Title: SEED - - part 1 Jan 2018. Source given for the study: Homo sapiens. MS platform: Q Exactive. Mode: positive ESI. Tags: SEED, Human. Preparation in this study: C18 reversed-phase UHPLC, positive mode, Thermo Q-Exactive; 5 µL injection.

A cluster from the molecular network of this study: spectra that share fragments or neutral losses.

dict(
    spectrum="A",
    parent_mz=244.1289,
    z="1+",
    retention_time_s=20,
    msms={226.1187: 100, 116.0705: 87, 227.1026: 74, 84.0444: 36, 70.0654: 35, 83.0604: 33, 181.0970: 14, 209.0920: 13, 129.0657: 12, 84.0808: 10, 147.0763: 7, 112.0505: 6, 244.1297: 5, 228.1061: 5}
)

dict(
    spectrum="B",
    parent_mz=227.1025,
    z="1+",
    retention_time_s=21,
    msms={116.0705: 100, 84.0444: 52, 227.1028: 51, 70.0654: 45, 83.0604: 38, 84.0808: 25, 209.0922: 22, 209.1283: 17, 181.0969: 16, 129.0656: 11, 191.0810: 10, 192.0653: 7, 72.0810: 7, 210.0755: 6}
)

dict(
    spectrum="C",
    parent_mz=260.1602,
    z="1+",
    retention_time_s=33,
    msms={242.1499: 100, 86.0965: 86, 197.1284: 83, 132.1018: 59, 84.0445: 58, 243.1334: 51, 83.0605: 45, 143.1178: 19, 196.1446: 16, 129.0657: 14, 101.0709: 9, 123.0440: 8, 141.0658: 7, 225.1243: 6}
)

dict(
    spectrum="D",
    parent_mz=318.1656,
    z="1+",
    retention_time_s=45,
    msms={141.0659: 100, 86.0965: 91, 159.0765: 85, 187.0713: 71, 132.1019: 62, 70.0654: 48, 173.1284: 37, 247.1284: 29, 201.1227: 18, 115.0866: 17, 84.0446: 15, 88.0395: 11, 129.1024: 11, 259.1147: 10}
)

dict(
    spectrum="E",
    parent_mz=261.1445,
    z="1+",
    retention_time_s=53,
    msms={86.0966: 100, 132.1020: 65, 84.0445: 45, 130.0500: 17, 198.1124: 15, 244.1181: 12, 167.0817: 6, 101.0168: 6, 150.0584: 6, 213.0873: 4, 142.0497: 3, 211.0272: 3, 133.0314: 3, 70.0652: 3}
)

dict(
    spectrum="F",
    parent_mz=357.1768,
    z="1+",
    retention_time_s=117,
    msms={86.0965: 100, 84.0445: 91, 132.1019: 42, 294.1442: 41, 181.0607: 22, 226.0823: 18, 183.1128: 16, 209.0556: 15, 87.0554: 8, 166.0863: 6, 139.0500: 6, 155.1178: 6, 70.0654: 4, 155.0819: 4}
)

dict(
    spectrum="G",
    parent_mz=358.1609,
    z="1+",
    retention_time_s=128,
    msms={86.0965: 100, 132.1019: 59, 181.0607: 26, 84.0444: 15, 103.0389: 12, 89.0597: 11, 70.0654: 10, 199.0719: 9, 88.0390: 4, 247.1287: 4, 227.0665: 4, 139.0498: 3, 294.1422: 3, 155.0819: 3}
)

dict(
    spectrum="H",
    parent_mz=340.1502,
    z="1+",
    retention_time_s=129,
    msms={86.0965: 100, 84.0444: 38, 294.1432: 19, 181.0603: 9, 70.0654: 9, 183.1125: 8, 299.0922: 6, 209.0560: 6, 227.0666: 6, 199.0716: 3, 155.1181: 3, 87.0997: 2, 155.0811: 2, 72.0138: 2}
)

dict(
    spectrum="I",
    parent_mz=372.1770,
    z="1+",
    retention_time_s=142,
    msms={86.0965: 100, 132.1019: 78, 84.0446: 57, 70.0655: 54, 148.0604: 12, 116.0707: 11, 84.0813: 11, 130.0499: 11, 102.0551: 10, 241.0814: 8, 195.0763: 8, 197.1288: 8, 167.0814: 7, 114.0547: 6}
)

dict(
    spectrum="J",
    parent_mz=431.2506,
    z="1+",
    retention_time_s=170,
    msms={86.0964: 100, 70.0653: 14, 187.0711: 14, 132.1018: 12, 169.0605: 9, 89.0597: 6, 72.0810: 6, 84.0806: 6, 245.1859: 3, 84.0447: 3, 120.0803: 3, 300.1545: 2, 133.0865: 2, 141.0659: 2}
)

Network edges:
E to F: +96.0323, +C4H4N2O
E to I: +111.0325, +C5H5NO2
C to E: +0.9843, +O -HN
H to F: +17.0266, +H3N
F to G: +0.9841, +O -HN
I to J: +59.0736, +C3H9N
A to C: +16.0314, +CH4
D to G: +39.9954, +C2O
B to A: +17.0264, +H3N

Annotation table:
E: Neutral formula C11H20N2O5 ([M+H]+); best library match gamma-Glutamylleucine, SMILES CC(C)CC(NC(=O)CCC(N)C(=O)O)C(=O)O. Isomers are not excluded.
F: Ion C15H25N4O6+, likely [M+H]+ of C15H24N4O6; structure open.
I: Peaks explained: 132.1019 C6H14NO2+, 86.0965 C5H12N+, 84.0446 C4H6NO+, 70.0655 C4H8N+. The ion is C16H26N3O7+.
C: Ion C11H22N3O4+, likely [M+H]+ of C11H21N3O4; structure open.
H: Best ion formula, uncertain: C15H22N3O6+.
G: Ion C15H24N3O7+, likely [M+H]+ of C15H23N3O7; structure open.
J: Ion C19H35N4O7+, likely [M+H]+ of C19H34N4O7; structure open.
A: Main product ions: 227.1026 C10H15N2O4+, 226.1187 C10H16N3O3+, 116.0705 C5H10NO2+, 84.0444 C4H6NO+. The ion is C10H18N3O4+.
D: Fragments: 141.0659 C6H9N2O2+, 86.0965 C5H12N+. Ion C13H24N3O6+, likely [M+H]+ of C13H23N3O6; structure open.
B: The ion is C10H15N2O4+.
